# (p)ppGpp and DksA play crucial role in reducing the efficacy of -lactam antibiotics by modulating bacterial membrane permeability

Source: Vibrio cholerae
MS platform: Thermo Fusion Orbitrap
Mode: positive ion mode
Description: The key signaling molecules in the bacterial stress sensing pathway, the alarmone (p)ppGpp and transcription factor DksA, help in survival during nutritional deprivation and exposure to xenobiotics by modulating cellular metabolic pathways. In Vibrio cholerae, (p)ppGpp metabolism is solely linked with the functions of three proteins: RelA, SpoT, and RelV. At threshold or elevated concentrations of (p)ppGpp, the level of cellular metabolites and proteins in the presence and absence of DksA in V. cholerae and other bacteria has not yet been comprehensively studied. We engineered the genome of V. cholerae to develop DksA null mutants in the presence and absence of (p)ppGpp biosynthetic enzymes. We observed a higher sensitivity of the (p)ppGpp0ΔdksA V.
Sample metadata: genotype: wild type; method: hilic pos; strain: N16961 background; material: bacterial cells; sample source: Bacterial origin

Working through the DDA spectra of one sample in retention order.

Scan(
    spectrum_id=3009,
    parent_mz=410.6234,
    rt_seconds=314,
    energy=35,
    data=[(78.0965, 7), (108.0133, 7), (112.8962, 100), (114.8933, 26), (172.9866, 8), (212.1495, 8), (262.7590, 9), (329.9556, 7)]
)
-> Not annotated.

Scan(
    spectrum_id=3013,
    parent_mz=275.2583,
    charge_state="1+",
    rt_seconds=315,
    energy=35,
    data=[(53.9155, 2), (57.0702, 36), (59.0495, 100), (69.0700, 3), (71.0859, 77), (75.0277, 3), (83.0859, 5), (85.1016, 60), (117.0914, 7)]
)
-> C16H35O3+; most likely C16H34O3 as [M+H]+. No structure assigned.
Ranked candidates for C16H34O3 [M+H]+: 1-(1-decoxypropan-2-yloxy)propan-2-ol, CCCCCCCCCCOCC(C)OCC(C)O, p=0.11; CC(C)CCCC(C)CCOCC(C)OCC(C)O (in silico), p=0.08; something else, p=0.81
Fragment ions: 117.0914: C6H13O2+; 85.1016: C6H13+; 83.0859: C6H11+; 71.0859: C5H11+; 59.0495: C3H7O+; 57.0702: C4H9+

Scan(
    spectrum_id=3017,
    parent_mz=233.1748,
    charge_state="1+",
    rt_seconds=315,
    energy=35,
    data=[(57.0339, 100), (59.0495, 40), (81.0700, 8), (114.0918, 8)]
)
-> Composition C12H25O4+; not identified further.
Ranked candidates: C=CCOCC(C)OCC(C)OCC(C)O as [M+H]+, p=0.05; Tetrapropylene glycol, CC(O)COC(C)COC(C)COC(C)CO as [M+H-H2O]+, p=0.05; something else, p=0.90
Fragment ions: 81.0700: C6H9+; 59.0495: C3H7O+; 57.0339: C3H5O+

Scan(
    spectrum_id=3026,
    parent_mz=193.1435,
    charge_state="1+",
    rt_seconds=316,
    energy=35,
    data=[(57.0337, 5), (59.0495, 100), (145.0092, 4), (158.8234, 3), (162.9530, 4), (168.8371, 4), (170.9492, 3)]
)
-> Composition C9H21O4+; not identified further.
Ranked candidates for C9H20O4 [M+H]+: 2-[2-(2-hydroxypropoxy)propoxy]propan-1-ol, CC(O)COC(C)COC(C)CO, p=0.26; CC(CO)OCCCOCCCO (in silico), p=0.04; CCOCCC(OCC)OCCO (in silico), p=0.03; something else, p=0.67
Fragment ions: 59.0495: C3H7O+; 57.0337: C3H5O+

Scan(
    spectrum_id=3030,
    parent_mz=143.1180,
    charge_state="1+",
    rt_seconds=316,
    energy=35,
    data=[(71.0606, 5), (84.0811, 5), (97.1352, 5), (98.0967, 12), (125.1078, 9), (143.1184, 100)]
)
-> Composition C7H15N2O+; not identified further. Class: Carboxylic acids and derivatives.
Ranked candidates: N-Methyllysine, CNCCCCC(N)C(=O)O as [M+H-H2O]+, p=0.30; 3-amino-6-methylazepan-2-one, CC1CCC(N)C(=O)NC1 as [M+H]+, p=0.05; something else, p=0.65
Fragment ions: 143.1184: C7H15N2O+ precursor; 125.1078: C7H13N2+ (H2O lost); 98.0967: C6H12N+ (CH3NO lost); 84.0811: C5H10N+ (C2H5NO lost); 71.0606: C3H7N2+ (C4H8O lost)

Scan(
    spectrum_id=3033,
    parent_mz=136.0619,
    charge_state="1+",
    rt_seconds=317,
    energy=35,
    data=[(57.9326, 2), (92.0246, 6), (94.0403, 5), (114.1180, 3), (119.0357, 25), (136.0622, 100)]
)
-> Composition C5H6N5+; not identified further.
Fragment ions: 136.0622: C5H6N5+ precursor; 119.0357: C5H3N4+ (NH3 lost); 94.0403: C4H4N3+ (CH2N2 lost); 92.0246: C4H2N3+ (CH4N2 lost)

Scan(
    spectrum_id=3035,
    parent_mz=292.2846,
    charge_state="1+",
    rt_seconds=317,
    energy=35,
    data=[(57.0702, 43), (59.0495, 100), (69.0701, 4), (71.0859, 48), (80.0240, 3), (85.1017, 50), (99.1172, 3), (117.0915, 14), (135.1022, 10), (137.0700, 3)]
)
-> C16H38NO3+; most likely C16H34O3 as [M+NH4]+. No structure assigned.
Fragment ions: 135.1022: C6H15O3+; 117.0915: C6H13O2+; 85.1017: C6H13+; 71.0859: C5H11+; 59.0495: C3H7O+; 57.0702: C4H9+

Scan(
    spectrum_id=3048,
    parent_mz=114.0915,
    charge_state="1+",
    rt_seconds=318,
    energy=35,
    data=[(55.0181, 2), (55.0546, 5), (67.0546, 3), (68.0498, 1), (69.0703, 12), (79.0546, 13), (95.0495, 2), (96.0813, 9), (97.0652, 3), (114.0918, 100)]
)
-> Composition C6H12NO+; not identified further.
Fragment ions: 114.0918: C6H12NO+ precursor; 97.0652: C6H9O+ (NH3 lost); 96.0813: C6H10N+ (H2O lost); 79.0546: C6H7+ (H2O + NH3 lost); 69.0703: C5H9+ (CH3NO lost); 68.0498: C4H6N+ (C2H6O lost); 67.0546: C5H7+ (CH5NO lost); 55.0546: C4H7+ (C2H5NO lost); 55.0181: C3H3O+ (C3H9N lost)

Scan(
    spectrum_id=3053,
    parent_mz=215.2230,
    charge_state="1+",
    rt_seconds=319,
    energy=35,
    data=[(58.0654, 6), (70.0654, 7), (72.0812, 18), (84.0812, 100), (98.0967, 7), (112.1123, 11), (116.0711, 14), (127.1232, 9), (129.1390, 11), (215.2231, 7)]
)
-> C11H27N4+; most likely C11H26N4 as [M+H]+. No structure assigned. Class: Organonitrogen compounds.
Ranked candidates for C11H26N4 [M+H]+: C=NCCCNCCCCNCCCN, p=0.23; 1,4,8,12-tetrazacyclopentadecane, C1CNCCCNCCNCCCNC1, p=0.06; 1,4,7,11-tetrazacyclopentadecane, C1CCNCCNCCNCCCNC1, p=0.04; something else, p=0.67
Fragment ions: 215.2231: C11H27N4+ precursor; 129.1390: C7H17N2+ (C4H10N2 lost); 127.1232: C7H15N2+ (C4H12N2 lost); 112.1123: C7H14N+; 98.0967: C6H12N+; 84.0812: C5H10N+; 72.0812: C4H10N+; 70.0654: C4H8N+; 58.0654: C3H8N+

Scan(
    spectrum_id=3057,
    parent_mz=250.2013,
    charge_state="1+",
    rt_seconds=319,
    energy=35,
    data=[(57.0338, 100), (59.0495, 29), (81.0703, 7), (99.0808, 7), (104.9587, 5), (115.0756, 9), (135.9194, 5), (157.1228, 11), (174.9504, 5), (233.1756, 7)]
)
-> Tentative composition C12H28NO4+.
Fragment ions: 233.1756: C12H25O4+ (NH3 lost); 157.1228: C9H17O2+ (C3H11NO2 lost); 115.0756: C6H11O2+; 99.0808: C6H11O+; 81.0703: C6H9+; 59.0495: C3H7O+; 57.0338: C3H5O+

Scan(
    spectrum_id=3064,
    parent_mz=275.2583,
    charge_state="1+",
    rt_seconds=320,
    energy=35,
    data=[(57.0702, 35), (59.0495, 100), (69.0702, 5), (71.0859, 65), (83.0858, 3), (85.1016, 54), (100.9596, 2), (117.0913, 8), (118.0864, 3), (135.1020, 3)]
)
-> C16H35O3+; most likely C16H34O3 as [M+H]+. No structure assigned.
Ranked candidates for C16H34O3 [M+H]+: 1-(1-decoxypropan-2-yloxy)propan-2-ol, CCCCCCCCCCOCC(C)OCC(C)O, p=0.11; CC(C)CCCC(C)CCOCC(C)OCC(C)O (in silico), p=0.08; something else, p=0.81
Fragment ions: 117.0913: C6H13O2+; 85.1016: C6H13+; 71.0859: C5H11+; 69.0702: C5H9+; 59.0495: C3H7O+; 57.0702: C4H9+

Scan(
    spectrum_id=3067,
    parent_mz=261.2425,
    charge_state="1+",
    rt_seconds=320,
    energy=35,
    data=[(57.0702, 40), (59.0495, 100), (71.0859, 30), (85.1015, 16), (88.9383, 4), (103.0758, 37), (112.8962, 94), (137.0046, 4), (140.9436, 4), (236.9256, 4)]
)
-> C15H33O3+; most likely C15H32O3 as [M+H]+. No structure assigned. Class: Organooxygen compounds.
Ranked candidates for C15H32O3 [M+H]+: 1-[2-(2-methoxyethoxy)ethoxy]decane, CCCCCCCCCCOCCOCCOC, p=0.45; something else, p=0.55
Fragment ions: 103.0758: C5H11O2+; 85.1015: C6H13+; 71.0859: C5H11+; 59.0495: C3H7O+; 57.0702: C4H9+

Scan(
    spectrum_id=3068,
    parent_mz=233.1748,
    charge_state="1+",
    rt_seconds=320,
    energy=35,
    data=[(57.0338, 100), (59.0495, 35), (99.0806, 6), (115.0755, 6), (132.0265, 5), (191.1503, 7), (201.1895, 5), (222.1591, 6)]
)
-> Composition C12H25O4+; not identified further.
Ranked candidates: C=CCOCC(C)OCC(C)OCC(C)O as [M+H]+, p=0.15; Tetrapropylene glycol, CC(O)COC(C)COC(C)COC(C)CO as [M+H-H2O]+, p=0.05; something else, p=0.80
Fragment ions: 115.0755: C6H11O2+; 99.0806: C6H11O+; 59.0495: C3H7O+; 57.0338: C3H5O+

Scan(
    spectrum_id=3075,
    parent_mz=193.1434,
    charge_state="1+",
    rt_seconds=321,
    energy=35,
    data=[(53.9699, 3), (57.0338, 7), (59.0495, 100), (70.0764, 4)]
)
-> Composition C9H21O4+; not identified further.
Ranked candidates for C9H20O4 [M+H]+: 2-[2-(2-hydroxypropoxy)propoxy]propan-1-ol, CC(O)COC(C)COC(C)CO, p=0.30; CC(CO)OCCCOCCCO (in silico), p=0.03; something else, p=0.67
Fragment ions: 59.0495: C3H7O+; 57.0338: C3H5O+

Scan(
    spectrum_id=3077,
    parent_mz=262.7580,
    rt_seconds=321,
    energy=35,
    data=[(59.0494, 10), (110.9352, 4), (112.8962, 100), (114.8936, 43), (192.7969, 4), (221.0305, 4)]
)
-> No confident match or formula.

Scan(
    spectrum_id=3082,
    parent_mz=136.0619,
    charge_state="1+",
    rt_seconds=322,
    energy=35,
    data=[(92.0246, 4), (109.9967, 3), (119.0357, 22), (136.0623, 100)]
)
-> Composition C5H6N5+; not identified further.
Fragment ions: 136.0623: C5H6N5+ precursor; 119.0357: C5H3N4+ (NH3 lost); 92.0246: C4H2N3+ (CH4N2 lost)

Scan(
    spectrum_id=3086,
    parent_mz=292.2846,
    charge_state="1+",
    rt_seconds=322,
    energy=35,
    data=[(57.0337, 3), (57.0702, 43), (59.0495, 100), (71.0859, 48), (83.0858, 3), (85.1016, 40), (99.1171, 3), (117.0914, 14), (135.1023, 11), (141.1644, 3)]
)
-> C16H38NO3+; most likely C16H34O3 as [M+NH4]+. No structure assigned.
Fragment ions: 135.1023: C6H15O3+; 117.0914: C6H13O2+; 85.1016: C6H13+; 71.0859: C5H11+; 59.0495: C3H7O+; 57.0702: C4H9+

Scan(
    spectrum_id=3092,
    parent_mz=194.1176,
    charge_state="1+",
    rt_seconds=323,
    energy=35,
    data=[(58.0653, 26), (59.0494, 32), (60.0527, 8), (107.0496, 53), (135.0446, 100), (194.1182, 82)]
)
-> Composition C11H16NO2+; not identified further.
Ranked candidates for C11H16NO2 [M]+: (4-carboxyphenyl)methyl-trimethylazanium, C[N+](C)(C)Cc1ccc(C(=O)O)cc1, p=0.33; something else, p=0.67
Fragment ions: 194.1182: C11H16NO2+ precursor; 135.0446: C8H7O2+ (C3H9N lost); 107.0496: C7H7O+ (C4H9NO lost); 59.0494: C3H7O+; 58.0653: C3H8N+

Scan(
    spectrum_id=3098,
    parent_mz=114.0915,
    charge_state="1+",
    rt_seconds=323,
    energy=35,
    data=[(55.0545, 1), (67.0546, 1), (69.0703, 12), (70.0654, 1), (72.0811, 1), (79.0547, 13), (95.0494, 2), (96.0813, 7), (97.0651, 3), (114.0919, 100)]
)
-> Composition C6H12NO+; not identified further.
Fragment ions: 114.0919: C6H12NO+ precursor; 97.0651: C6H9O+ (NH3 lost); 96.0813: C6H10N+ (H2O lost); 79.0547: C6H7+ (H2O + NH3 lost); 72.0811: C4H10N+ (C2H2O lost); 70.0654: C4H8N+ (C2H4O lost); 69.0703: C5H9+ (CH3NO lost); 67.0546: C5H7+ (CH5NO lost); 55.0545: C4H7+ (C2H5NO lost)

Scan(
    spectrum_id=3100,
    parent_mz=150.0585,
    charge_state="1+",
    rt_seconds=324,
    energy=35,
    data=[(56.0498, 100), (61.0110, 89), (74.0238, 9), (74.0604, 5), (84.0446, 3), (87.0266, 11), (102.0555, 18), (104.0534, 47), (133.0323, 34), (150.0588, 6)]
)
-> Methionine, C5H11NO2S, [M+H]+, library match (level 2). SMILES CSCCC(N)C(=O)O. (Organic acids and derivatives > Carboxylic acids and derivatives).
Fragment ions: 150.0588: C5H12NO2S+ precursor; 133.0323: C5H9O2S+ (NH3 lost); 104.0534: C4H10NS+ (CH2O2 lost); 102.0555: C4H8NO2+ (CH4S lost); 87.0266: C4H7S+ (CH5NO2 lost); 84.0446: C4H6NO+ (CH6OS lost); 74.0604: C3H8NO+ (C2H4OS lost); 74.0238: C2H4NO2+ (C3H8S lost); 61.0110: C2H5S+ (C3H7NO2 lost); 56.0498: C3H6N+ (C2H6O2S lost)

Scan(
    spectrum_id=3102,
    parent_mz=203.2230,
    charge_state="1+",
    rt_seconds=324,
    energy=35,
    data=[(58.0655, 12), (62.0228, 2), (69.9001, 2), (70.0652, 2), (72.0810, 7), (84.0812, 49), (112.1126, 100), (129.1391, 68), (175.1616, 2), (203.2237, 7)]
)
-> Spermine, C10H26N4, [M+H]+, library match (level 2). SMILES NCCCNCCCCNCCCN. (Organonitrogen compounds).
Fragment ions: 203.2237: C10H27N4+ precursor; 129.1391: C7H17N2+ (C3H10N2 lost); 84.0812: C5H10N+; 72.0810: C4H10N+; 70.0652: C4H8N+; 58.0655: C3H8N+

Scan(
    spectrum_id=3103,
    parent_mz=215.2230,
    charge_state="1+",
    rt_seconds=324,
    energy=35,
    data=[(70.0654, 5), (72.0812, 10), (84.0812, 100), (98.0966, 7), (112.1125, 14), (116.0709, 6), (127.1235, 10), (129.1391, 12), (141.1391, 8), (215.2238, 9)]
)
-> C11H27N4+; most likely C11H26N4 as [M+H]+. No structure assigned. Class: Organonitrogen compounds.
Ranked candidates for C11H26N4 [M+H]+: C=NCCCNCCCCNCCCN, p=0.23; 1,4,8,12-tetrazacyclopentadecane, C1CNCCCNCCNCCCNC1, p=0.06; 1,4,7,11-tetrazacyclopentadecane, C1CCNCCNCCNCCCNC1, p=0.04; something else, p=0.67
Fragment ions: 215.2238: C11H27N4+ precursor; 141.1391: C8H17N2+ (C3H10N2 lost); 129.1391: C7H17N2+ (C4H10N2 lost); 127.1235: C7H15N2+ (C4H12N2 lost); 112.1125: C7H14N+; 98.0966: C6H12N+; 84.0812: C5H10N+; 72.0812: C4H10N+; 70.0654: C4H8N+

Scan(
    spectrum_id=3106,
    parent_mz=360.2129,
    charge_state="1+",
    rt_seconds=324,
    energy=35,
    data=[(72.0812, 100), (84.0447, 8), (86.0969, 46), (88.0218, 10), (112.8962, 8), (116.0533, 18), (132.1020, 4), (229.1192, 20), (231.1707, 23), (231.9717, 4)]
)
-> C16H30N3O6+; most likely C16H29N3O6 as [M+H]+. No structure assigned. Class: Carboxylic acids and derivatives.
Fragment ions: 231.1707: C11H23N2O3+; 229.1192: C10H17N2O4+; 132.1020: C6H14NO2+; 86.0969: C5H12N+; 84.0447: C4H6NO+; 72.0812: C4H10N+

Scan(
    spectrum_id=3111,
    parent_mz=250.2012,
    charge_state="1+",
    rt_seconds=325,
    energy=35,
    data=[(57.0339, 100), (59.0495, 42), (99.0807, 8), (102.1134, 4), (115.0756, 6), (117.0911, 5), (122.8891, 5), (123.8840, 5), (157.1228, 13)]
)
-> Tentative composition C12H28NO4+.
Fragment ions: 157.1228: C9H17O2+ (C3H11NO2 lost); 117.0911: C6H13O2+; 115.0756: C6H11O2+; 99.0807: C6H11O+; 59.0495: C3H7O+; 57.0339: C3H5O+

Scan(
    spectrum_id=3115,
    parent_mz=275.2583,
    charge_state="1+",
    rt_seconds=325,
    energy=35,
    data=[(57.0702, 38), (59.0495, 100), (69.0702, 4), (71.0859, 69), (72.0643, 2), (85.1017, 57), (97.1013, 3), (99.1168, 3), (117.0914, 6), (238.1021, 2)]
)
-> C16H35O3+; most likely C16H34O3 as [M+H]+. No structure assigned.
Ranked candidates for C16H34O3 [M+H]+: 1-(1-decoxypropan-2-yloxy)propan-2-ol, CCCCCCCCCCOCC(C)OCC(C)O, p=0.11; CC(C)CCCC(C)CCOCC(C)OCC(C)O (in silico), p=0.08; something else, p=0.81
Fragment ions: 117.0914: C6H13O2+; 85.1017: C6H13+; 71.0859: C5H11+; 69.0702: C5H9+; 59.0495: C3H7O+; 57.0702: C4H9+

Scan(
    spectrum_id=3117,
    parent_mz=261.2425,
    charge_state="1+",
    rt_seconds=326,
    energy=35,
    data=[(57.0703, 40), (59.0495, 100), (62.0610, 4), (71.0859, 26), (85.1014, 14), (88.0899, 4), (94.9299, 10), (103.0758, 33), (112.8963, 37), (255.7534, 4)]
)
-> C15H33O3+; most likely C15H32O3 as [M+H]+. No structure assigned. Class: Organooxygen compounds.
Ranked candidates for C15H32O3 [M+H]+: 1-[2-(2-methoxyethoxy)ethoxy]decane, CCCCCCCCCCOCCOCCOC, p=0.45; something else, p=0.55
Fragment ions: 103.0758: C5H11O2+; 85.1014: C6H13+; 71.0859: C5H11+; 59.0495: C3H7O+; 57.0703: C4H9+

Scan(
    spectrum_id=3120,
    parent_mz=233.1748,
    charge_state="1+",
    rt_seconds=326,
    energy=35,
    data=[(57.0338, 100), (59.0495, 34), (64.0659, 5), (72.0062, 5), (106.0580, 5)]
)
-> Composition C12H25O4+; not identified further.
Ranked candidates: Tetrapropylene glycol, CC(O)COC(C)COC(C)COC(C)CO as [M+H-H2O]+, p=0.06; CC=COCC(C)OCC(C)OCC(C)O as [M+H]+, p=0.06; 3-[3-(3-prop-2-enoxypropoxy)propoxy]propan-1-ol, C=CCOCCCOCCCOCCCO as [M+H]+, p=0.05; CC=COC(C)COCC(C)OCC(C)O as [M+H]+ (in silico), p=0.04; something else, p=0.79
Fragment ions: 59.0495: C3H7O+; 57.0338: C3H5O+

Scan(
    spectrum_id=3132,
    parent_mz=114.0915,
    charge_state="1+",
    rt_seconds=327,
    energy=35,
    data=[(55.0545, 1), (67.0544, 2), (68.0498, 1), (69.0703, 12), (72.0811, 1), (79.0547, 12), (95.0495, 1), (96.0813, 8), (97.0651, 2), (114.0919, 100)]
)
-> Composition C6H12NO+; not identified further.
Fragment ions: 114.0919: C6H12NO+ precursor; 97.0651: C6H9O+ (NH3 lost); 96.0813: C6H10N+ (H2O lost); 79.0547: C6H7+ (H2O + NH3 lost); 72.0811: C4H10N+ (C2H2O lost); 69.0703: C5H9+ (CH3NO lost); 68.0498: C4H6N+ (C2H6O lost); 67.0544: C5H7+ (CH5NO lost); 55.0545: C4H7+ (C2H5NO lost)

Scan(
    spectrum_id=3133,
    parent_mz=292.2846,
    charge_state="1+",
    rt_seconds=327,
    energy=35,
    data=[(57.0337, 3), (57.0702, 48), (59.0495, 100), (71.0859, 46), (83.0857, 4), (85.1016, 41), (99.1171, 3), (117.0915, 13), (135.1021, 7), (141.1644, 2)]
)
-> C16H38NO3+; most likely C16H34O3 as [M+NH4]+. No structure assigned.
Fragment ions: 135.1021: C6H15O3+; 117.0915: C6H13O2+; 85.1016: C6H13+; 71.0859: C5H11+; 59.0495: C3H7O+; 57.0702: C4H9+

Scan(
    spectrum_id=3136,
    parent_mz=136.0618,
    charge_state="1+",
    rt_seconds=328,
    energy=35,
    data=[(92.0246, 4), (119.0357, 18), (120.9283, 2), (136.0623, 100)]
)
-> Composition C5H6N5+; not identified further.
Fragment ions: 136.0623: C5H6N5+ precursor; 119.0357: C5H3N4+ (NH3 lost); 92.0246: C4H2N3+ (CH4N2 lost)
